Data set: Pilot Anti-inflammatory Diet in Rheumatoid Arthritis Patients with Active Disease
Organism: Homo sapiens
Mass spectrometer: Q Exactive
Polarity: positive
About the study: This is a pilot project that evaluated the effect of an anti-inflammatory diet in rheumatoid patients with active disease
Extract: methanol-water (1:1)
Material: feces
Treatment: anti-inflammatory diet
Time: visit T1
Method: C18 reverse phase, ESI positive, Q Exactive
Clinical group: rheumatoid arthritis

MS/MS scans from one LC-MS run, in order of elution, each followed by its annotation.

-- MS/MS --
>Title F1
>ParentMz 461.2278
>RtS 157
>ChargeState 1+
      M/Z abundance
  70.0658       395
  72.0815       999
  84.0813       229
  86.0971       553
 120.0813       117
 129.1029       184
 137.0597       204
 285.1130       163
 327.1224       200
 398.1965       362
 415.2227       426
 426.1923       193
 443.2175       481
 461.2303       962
Ion C24H33N2O7+, likely [M+H]+ of C24H32N2O7; structure open.
Fragment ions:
- 461.2303 precursor
- 443.2175 C24H31N2O6+ loss of H2O
- 426.1923 C24H28NO6+ loss of H2O + NH3
- 415.2227 C23H31N2O5+ loss of CH2O2
- 398.1965 C23H28NO5+ loss of CH5NO2
- 327.1224 C19H19O5+
- 285.1130 C17H17O4+
- 137.0597 C8H9O2+
- 129.1029 C6H13N2O+
- 120.0813 C8H10N+
- 86.0971 C5H12N+
- 84.0813 C5H10N+
- 72.0815 C4H10N+
- 70.0658 C4H8N+

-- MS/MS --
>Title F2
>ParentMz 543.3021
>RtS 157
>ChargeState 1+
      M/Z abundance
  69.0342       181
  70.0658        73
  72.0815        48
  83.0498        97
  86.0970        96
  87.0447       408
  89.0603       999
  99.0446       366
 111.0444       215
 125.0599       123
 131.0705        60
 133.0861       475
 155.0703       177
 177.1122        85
Composition C24H47O13+; not identified further.
Fragment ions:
- 177.1122 C8H17O4+
- 155.0703 C8H11O3+
- 133.0861 C6H13O3+
- 131.0705 C6H11O3+
- 125.0599 C7H9O2+
- 111.0444 C6H7O2+
- 99.0446 C5H7O2+
- 89.0603 C4H9O2+
- 87.0447 C4H7O2+
- 83.0498 C5H7O+
- 69.0342 C4H5O+

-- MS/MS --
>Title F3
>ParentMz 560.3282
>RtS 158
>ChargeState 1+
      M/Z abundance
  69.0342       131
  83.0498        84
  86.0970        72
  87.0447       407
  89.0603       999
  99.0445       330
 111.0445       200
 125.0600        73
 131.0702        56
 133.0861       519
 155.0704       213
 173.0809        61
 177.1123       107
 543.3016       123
Ion C24H50NO13+, likely [M+NH4]+ of C24H46O13; structure open.
Fragment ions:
- 543.3016 C24H47O13+ loss of NH3
- 177.1123 C8H17O4+
- 173.0809 C8H13O4+
- 155.0704 C8H11O3+
- 133.0861 C6H13O3+
- 131.0702 C6H11O3+
- 125.0600 C7H9O2+
- 111.0445 C6H7O2+
- 99.0445 C5H7O2+
- 89.0603 C4H9O2+
- 87.0447 C4H7O2+
- 83.0498 C5H7O+
- 69.0342 C4H5O+

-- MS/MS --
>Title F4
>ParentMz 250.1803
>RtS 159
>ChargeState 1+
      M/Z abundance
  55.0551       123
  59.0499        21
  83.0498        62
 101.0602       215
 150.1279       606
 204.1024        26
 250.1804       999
Composition C15H24NO2+; not identified further.
Fragment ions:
- 250.1804 precursor
- 150.1279 C10H16N+
- 101.0602 C5H9O2+
- 83.0498 C5H7O+
- 55.0551 C4H7+

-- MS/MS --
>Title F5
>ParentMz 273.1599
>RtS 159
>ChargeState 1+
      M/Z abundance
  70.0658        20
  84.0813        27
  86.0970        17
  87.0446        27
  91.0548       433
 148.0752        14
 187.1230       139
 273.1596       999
Ion formula probably C16H21N2O2+.
Fragment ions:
- 273.1596 precursor
- 187.1230 C12H15N2+ loss of C4H6O2
- 91.0548 C7H7+
- 87.0446 C4H7O2+
- 84.0813 C5H10N+
- 70.0658 C4H8N+

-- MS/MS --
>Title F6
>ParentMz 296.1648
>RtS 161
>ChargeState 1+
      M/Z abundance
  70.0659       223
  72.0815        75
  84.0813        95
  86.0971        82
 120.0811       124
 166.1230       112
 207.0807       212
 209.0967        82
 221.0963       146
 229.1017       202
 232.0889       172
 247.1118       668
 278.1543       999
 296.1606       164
Level 3: related to the [M+H]+ ion of E-10-Hydroxynortriptyline, CNCCC=C1c2ccccc2CC(O)c2ccccc21, with +O (+15.9949 Da). Ion C19H22NO2+, neutral C19H21NO2. The link is tentative.
Fragment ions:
- 278.1543 C19H20NO+ loss of H2O
- 247.1118 C18H15O+ loss of CH7NO
- 232.0889 C17H12O+•
- 229.1017 C18H13+ loss of CH9NO2
- 221.0963 C16H13O+ loss of C3H9NO
- 209.0967 C15H13O+ loss of C4H9NO
- 207.0807 C15H11O+ loss of C4H11NO
- 84.0813 C5H10N+
- 70.0659 C4H8N+

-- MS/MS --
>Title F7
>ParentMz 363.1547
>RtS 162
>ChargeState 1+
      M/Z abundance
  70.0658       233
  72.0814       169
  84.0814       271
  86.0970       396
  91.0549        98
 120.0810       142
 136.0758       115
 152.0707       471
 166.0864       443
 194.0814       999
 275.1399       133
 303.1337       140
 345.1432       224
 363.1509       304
Ion C18H23N2O6+, likely [M+H]+ of C18H22N2O6; structure open.
Fragment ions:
- 303.1337 C16H19N2O4+ loss of C2H4O2
- 275.1399 C15H19N2O3+ loss of C3H4O3
- 194.0814 C10H12NO3+
- 166.0864 C9H12NO2+
- 152.0707 C8H10NO2+
- 136.0758 C8H10NO+
- 120.0810 C8H10N+
- 91.0549 C7H7+
- 86.0970 C5H12N+
- 84.0814 C5H10N+
- 72.0814 C4H10N+
- 70.0658 C4H8N+

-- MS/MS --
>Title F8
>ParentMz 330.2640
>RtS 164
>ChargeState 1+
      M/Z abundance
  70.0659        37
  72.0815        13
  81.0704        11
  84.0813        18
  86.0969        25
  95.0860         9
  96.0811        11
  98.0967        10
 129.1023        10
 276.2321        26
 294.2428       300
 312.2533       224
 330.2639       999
Ion C18H36NO4+, likely [M+H]+ of C18H35NO4; structure open.
Fragment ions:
- 330.2639 precursor
- 312.2533 C18H34NO3+ loss of H2O
- 294.2428 C18H32NO2+ loss of 2 H2O
- 276.2321 C18H30NO+ loss of 3 H2O
- 86.0969 C5H12N+
- 84.0813 C5H10N+
- 72.0815 C4H10N+
- 70.0659 C4H8N+

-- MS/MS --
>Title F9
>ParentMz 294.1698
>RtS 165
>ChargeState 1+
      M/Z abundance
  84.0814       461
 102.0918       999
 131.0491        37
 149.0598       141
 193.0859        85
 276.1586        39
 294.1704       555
Composition C16H24NO4+; not identified further.
Fragment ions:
- 294.1704 precursor
- 193.0859 C11H13O3+
- 149.0598 C9H9O2+
- 102.0918 C5H12NO+
- 84.0814 C5H10N+

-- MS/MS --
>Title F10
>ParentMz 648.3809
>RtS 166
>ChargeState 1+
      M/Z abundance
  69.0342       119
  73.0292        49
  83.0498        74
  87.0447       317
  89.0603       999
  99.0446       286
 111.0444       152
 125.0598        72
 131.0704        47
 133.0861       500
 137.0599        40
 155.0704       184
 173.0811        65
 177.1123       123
Ion C28H58NO15+, likely [M+NH4]+ of C28H54O15; structure open.
Fragment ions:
- 177.1123 C8H17O4+
- 173.0811 C8H13O4+
- 155.0704 C8H11O3+
- 133.0861 C6H13O3+
- 131.0704 C6H11O3+
- 125.0598 C7H9O2+
- 111.0444 C6H7O2+
- 99.0446 C5H7O2+
- 89.0603 C4H9O2+
- 87.0447 C4H7O2+
- 83.0498 C5H7O+
- 73.0292 C3H5O2+
- 69.0342 C4H5O+
Candidates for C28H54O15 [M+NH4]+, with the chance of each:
- OCCOCCOCCOCCOCCOCCOC1COC2C(OCCOCCOCCOCCOCCO)COC12 (in silico) 0.14
- not listed 0.86

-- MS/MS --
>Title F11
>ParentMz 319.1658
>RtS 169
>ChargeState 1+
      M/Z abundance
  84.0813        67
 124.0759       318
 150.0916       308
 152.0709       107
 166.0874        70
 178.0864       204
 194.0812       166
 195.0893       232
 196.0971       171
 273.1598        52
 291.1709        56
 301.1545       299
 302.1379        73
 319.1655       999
Composition C17H23N2O4+; not identified further.
Fragment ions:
- 319.1655 precursor
- 301.1545 C17H21N2O3+ loss of H2O
- 291.1709 C16H23N2O3+ loss of CO
- 273.1598 C16H21N2O2+ loss of CH2O2
- 196.0971 C10H14NO3+
- 195.0893 C10H13NO3+•
- 194.0812 C10H12NO3+
- 178.0864 C10H12NO2+
- 166.0874 C9H12NO2+
- 152.0709 C8H10NO2+
- 150.0916 C9H12NO+
- 124.0759 C7H10NO+
- 84.0813 C5H10N+

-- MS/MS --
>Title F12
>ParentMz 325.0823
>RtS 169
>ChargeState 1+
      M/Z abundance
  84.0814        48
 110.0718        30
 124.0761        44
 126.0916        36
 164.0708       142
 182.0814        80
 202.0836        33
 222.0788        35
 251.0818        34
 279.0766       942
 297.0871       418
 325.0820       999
Composition C17H13N2O5+; not identified further.
Fragment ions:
- 325.0820 precursor
- 297.0871 C16H13N2O4+ loss of CO
- 279.0766 C16H11N2O3+ loss of CH2O2

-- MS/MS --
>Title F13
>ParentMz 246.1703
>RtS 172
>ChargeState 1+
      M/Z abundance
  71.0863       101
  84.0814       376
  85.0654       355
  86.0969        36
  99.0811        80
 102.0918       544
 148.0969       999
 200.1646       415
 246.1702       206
Composition C12H24NO4+; not identified further. Likely class: Carboxylic acids and derivatives.
Fragment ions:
- 246.1702 precursor
- 200.1646 C11H22NO2+ loss of CH2O2
- 148.0969 C6H14NO3+ loss of C6H10O
- 102.0918 C5H12NO+
- 99.0811 C6H11O+
- 85.0654 C5H9O+
- 84.0814 C5H10N+
- 71.0863 C5H11+

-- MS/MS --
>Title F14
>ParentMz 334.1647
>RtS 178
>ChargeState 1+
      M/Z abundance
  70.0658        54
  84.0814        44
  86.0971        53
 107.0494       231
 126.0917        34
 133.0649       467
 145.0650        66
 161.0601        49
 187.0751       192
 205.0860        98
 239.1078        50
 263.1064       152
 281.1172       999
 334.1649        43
Ion C18H24NO5+, likely [M+NH4]+ of C18H20O5; structure open.
Fragment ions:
- 334.1649 precursor
- 281.1172 C18H17O3+ loss of 2 H2O + NH3
- 263.1064 C18H15O2+ loss of H9NO3
- 239.1078 C16H15O2+ loss of C2H9NO3
- 205.0860 C12H13O3+
- 187.0751 C12H11O2+
- 161.0601 C10H9O2+
- 145.0650 C10H9O+
- 133.0649 C9H9O+
- 107.0494 C7H7O+

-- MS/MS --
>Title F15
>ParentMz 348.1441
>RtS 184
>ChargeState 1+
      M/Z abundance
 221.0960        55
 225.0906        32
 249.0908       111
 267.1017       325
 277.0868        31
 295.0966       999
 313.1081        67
Composition C18H22NO6+; not identified further.
Fragment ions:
- 313.1081 C18H17O5+ loss of H2O + NH3
- 295.0966 C18H15O4+ loss of 2 H2O + NH3
- 267.1017 C17H15O3+ loss of CH7NO3
- 249.0908 C17H13O2+ loss of CH9NO4
- 221.0960 C16H13O+

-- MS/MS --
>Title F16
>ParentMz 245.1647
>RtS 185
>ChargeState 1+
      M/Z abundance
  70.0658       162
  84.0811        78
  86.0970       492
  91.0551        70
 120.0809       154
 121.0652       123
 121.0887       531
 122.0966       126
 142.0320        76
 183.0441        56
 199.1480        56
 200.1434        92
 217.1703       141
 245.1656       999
Ion formula probably C15H21N2O+.
Fragment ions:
- 245.1656 precursor
- 217.1703 C14H21N2+ loss of CO
- 200.1434 C14H18N+ loss of CH3NO
- 122.0966 C8H12N+
- 121.0887 C8H11N+•
- 121.0652 C8H9O+
- 120.0809 C8H10N+
- 91.0551 C7H7+
- 86.0970 C5H12N+
- 84.0811 C5H10N+
- 70.0658 C4H8N+

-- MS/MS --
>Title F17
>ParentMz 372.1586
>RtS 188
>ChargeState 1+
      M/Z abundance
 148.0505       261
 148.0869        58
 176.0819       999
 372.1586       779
Trazodone, O=c1n(CCCN2CCN(c3cccc(Cl)c3)CC2)nc2ccccn12; C19H22ClN5O, [M+H]+. No standard was run. Likely class: Diazinanes.
Fragment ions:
- 372.1586 precursor
- 176.0819 C9H10N3O+
- 148.0869 C8H10N3+
- 148.0505 C7H6N3O+
Candidates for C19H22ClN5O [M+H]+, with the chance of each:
- Trazodone, O=c1n(CCCN2CCN(c3cccc(Cl)c3)CC2)nc2ccccn12 1.00
- not listed 0.00

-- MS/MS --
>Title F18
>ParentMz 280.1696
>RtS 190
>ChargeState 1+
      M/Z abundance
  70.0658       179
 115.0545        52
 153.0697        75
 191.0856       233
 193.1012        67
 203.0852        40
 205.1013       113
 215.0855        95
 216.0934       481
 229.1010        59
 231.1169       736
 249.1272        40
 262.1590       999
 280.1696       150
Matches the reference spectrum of E-10-Hydroxynortriptyline. Formula C19H21NO, ion [M+H]+, structure CNCCC=C1c2ccccc2CC(O)c2ccccc21.
Fragment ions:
- 280.1696 precursor
- 262.1590 C19H20N+ loss of H2O
- 231.1169 C18H15+ loss of CH7NO
- 216.0934 C17H12+•
- 205.1013 C16H13+ loss of C3H9NO
- 203.0852 C16H11+ loss of C3H11NO
- 193.1012 C15H13+ loss of C4H9NO
- 191.0856 C15H11+ loss of C4H11NO
- 153.0697 C12H9+
- 115.0545 C9H7+
- 70.0658 C4H8N+

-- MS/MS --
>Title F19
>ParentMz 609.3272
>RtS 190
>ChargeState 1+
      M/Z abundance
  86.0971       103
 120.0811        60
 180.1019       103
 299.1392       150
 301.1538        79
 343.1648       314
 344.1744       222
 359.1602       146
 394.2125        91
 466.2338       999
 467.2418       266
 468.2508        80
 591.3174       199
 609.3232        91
Ion C33H45N4O7+, likely [M+H]+ of C33H44N4O7; structure open. Likely class: Tetrapyrroles and derivatives.
Fragment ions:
- 609.3232 precursor
- 591.3174 C33H43N4O6+ loss of H2O
- 468.2508 C26H34N3O5+
- 467.2418 C26H33N3O5+•
- 466.2338 C26H32N3O5+
- 394.2125 C23H28N3O3+
- 359.1602 C19H23N2O5+
- 344.1744 C19H24N2O4+•
- 343.1648 C19H23N2O4+
- 299.1392 C17H19N2O3+
- 180.1019 C10H14NO2+
- 120.0811 C8H10N+
- 86.0971 C5H12N+

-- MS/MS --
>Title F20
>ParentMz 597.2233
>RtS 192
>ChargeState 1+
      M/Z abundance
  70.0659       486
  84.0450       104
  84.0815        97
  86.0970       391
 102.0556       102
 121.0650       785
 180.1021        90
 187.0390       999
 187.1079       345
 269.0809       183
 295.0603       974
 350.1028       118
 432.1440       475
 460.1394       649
Ion C34H33N2O8+, likely [M+H]+ of C34H32N2O8; structure open.
Fragment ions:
- 460.1394 C26H22NO7+
- 432.1440 C25H22NO6+
- 350.1028 C20H16NO5+
- 295.0603 C17H11O5+
- 269.0809 C16H13O4+
- 187.1079 C8H15N2O3+
- 187.0390 C11H7O3+
- 180.1021 C10H14NO2+
- 121.0650 C8H9O+
- 102.0556 C4H8NO2+
- 86.0970 C5H12N+
- 84.0815 C5H10N+
- 84.0450 C4H6NO+
- 70.0659 C4H8N+
Candidates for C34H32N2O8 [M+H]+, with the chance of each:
- Cannabisin B, O=C(NCCc1ccc(O)cc1)C1=Cc2cc(O)c(O)cc2C(c2ccc(O)c(O)c2)C1C(=O)NCCc1ccc(O)cc1 0.52
- O=C(C=C1c2ccc(O)c(O)c2C(c2ccc(O)c(O)c2)C1C(=O)NCCc1ccc(O)cc1)NCCc1ccc(O)cc1 0.05
- O=C(C=C1c2cc(O)c(O)cc2C(c2ccc(O)c(O)c2)C1C(=O)NCCc1ccc(O)cc1)NCCc1ccc(O)cc1 0.04
- O=C(NCCc1ccc(O)cc1)C1C(=Cc2ccc(O)c(O)c2)C(=O)N(CCc2ccc(O)cc2)C1c1ccc(O)c(O)c1 0.03
- not listed 0.36

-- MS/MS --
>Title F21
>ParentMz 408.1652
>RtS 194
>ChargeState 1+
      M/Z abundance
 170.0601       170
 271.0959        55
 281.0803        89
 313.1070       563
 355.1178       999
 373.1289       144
Ion C20H26NO8+, likely [M+NH4]+ of C20H22O8; structure open.
Fragment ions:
- 373.1289 C20H21O7+ loss of H2O + NH3
- 355.1178 C20H19O6+ loss of 2 H2O + NH3
- 313.1070 C18H17O5+ loss of C2H9NO3
- 170.0601 C11H8NO+
Candidates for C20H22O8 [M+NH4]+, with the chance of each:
- COc1cc(CCC(=O)O)cc(-c2cc(CCC(=O)O)cc(OC)c2O)c1O 0.19
- not listed 0.81

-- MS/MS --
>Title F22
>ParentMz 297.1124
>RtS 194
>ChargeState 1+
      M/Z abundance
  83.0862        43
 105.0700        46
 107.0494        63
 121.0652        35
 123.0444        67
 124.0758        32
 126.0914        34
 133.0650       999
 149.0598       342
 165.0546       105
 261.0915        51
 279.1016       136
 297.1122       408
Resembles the [M+H-H2O]+ spectrum of Enterolactone (O=C1OCC(Cc2cccc(O)c2)C1Cc1cccc(O)c1, m/z 281.1172); the precursor differs by +O. Ion formula C18H17O4+. Reads as an extra oxygen (hydroxylated or oxidized form). The scaffold is a hypothesis.
Fragment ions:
- 297.1122 precursor
- 279.1016 C18H15O3+ loss of H2O
- 261.0915 C18H13O2+ loss of 2 H2O
- 165.0546 C9H9O3+
- 149.0598 C9H9O2+
- 133.0650 C9H9O+
- 123.0444 C7H7O2+
- 121.0652 C8H9O+
- 107.0494 C7H7O+
- 105.0700 C8H9+

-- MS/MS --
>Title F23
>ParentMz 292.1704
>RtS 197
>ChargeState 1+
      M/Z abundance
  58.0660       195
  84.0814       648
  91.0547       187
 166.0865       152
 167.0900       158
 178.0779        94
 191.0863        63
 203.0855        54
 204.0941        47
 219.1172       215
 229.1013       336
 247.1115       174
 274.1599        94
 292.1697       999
Ion C20H22NO+, likely [M+H]+ of C20H21NO; structure open. Likely class: Dibenzocycloheptenes.
Fragment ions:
- 292.1697 precursor
- 274.1599 C20H20N+ loss of H2O
- 247.1115 C18H15O+ loss of C2H7N
- 229.1013 C18H13+ loss of C2H9NO
- 219.1172 C17H15+ loss of C3H7NO
- 203.0855 C16H11+ loss of C4H11NO
- 191.0863 C15H11+
- 178.0779 C14H10+•
- 91.0547 C7H7+
- 84.0814 C5H10N+
- 58.0660 C3H8N+
Candidates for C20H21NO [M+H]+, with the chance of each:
- CN(C)CCC=C1c2ccccc2C2OC2c2ccccc21 0.24
- CN(C)CCC=C1c2ccccc2CC(=O)c2ccccc21 (in silico) 0.14
- not listed 0.62

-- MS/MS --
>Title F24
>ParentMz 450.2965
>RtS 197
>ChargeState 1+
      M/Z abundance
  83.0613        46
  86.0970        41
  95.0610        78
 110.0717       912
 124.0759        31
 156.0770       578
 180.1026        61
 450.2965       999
Composition C24H40N3O5+; not identified further. Likely class: Carboxylic acids and derivatives.
Fragment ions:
- 450.2965 precursor
- 180.1026 C10H14NO2+
- 156.0770 C6H10N3O2+
- 110.0717 C5H8N3+
- 95.0610 C5H7N2+
- 86.0970 C5H12N+
- 83.0613 C4H7N2+

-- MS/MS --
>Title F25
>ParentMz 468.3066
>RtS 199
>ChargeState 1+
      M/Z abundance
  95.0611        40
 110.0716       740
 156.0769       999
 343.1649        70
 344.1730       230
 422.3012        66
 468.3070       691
Ion C24H42N3O6+, likely [M+H]+ of C24H41N3O6; structure open. Likely class: Carboxylic acids and derivatives.
Fragment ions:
- 468.3070 precursor
- 422.3012 C23H40N3O4+ loss of CH2O2
- 156.0769 C6H10N3O2+
- 110.0716 C5H8N3+
- 95.0611 C5H7N2+

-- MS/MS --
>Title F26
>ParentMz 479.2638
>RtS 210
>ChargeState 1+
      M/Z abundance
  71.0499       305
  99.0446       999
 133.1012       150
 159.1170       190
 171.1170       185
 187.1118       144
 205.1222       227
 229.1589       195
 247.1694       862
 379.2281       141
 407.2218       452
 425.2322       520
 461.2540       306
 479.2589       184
Ion C26H39O8+, likely [M+H]+ of C26H38O8; structure open.
Fragment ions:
- 461.2540 C26H37O7+ loss of H2O
- 425.2322 C26H33O5+ loss of 3 H2O
- 407.2218 C26H31O4+ loss of H8O4
- 379.2281 C25H31O3+
- 247.1694 C16H23O2+
- 229.1589 C16H21O+
- 205.1222 C13H17O2+
- 187.1118 C13H15O+
- 171.1170 C13H15+
- 159.1170 C12H15+
- 133.1012 C10H13+
- 99.0446 C5H7O2+
- 71.0499 C4H7O+

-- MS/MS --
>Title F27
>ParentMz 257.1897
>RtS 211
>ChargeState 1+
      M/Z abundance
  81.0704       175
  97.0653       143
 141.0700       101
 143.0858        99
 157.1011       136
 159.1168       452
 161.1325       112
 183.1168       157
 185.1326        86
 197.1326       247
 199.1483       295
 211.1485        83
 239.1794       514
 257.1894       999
Composition C18H25O+; not identified further.
Fragment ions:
- 257.1894 precursor
- 239.1794 C18H23+ loss of H2O
- 211.1485 C16H19+ loss of C2H6O
- 199.1483 C15H19+ loss of C3H6O
- 197.1326 C15H17+ loss of C3H8O
- 185.1326 C14H17+ loss of C4H8O
- 183.1168 C14H15+ loss of C4H10O
- 161.1325 C12H17+ loss of C6H8O
- 159.1168 C12H15+ loss of C6H10O
- 157.1011 C12H13+
- 143.0858 C11H11+
- 141.0700 C11H9+
- 97.0653 C6H9O+
- 81.0704 C6H9+

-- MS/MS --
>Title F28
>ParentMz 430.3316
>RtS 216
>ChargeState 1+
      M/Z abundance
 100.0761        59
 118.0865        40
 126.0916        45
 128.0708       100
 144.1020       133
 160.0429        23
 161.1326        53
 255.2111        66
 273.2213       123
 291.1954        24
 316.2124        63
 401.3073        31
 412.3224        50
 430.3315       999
Composition C27H44NO3+; not identified further.
Fragment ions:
- 430.3315 precursor
- 412.3224 C27H42NO2+ loss of H2O
- 291.1954 C18H27O3+
- 273.2213 C19H29O+
- 255.2111 C19H27+
- 161.1326 C12H17+
- 144.1020 C7H14NO2+
- 128.0708 C6H10NO2+
- 126.0916 C7H12NO+
- 118.0865 C5H12NO2+
- 100.0761 C5H10NO+

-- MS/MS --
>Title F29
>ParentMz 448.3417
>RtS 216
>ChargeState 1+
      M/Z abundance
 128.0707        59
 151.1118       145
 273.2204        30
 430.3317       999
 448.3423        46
Composition C27H46NO4+; not identified further. Likely class: Steroids and steroid derivatives.
Fragment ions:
- 448.3423 precursor
- 430.3317 C27H44NO3+ loss of H2O
- 151.1118 C10H15O+
- 128.0707 C6H10NO2+

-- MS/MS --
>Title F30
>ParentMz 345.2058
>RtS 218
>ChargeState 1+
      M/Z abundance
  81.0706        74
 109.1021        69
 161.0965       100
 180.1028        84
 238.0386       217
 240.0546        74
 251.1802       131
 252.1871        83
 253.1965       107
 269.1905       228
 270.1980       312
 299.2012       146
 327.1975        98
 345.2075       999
Composition C21H29O4+; not identified further.
Fragment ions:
- 345.2075 precursor
- 299.2012 C20H27O2+ loss of CH2O2
- 270.1980 C19H26O+•
- 269.1905 C19H25O+ loss of C2H4O3
- 253.1965 C19H25+ loss of C2H4O4
- 252.1871 C19H24+•
- 251.1802 C19H23+ loss of C2H6O4
- 161.0965 C11H13O+
- 109.1021 C8H13+
- 81.0706 C6H9+
Candidates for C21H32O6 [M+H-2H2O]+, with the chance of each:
- CC12CCC(O)CC1CCC1C2C(=O)CC2(C)C1CCC2(O)C(O)C(=O)O 0.10
- not listed 0.90
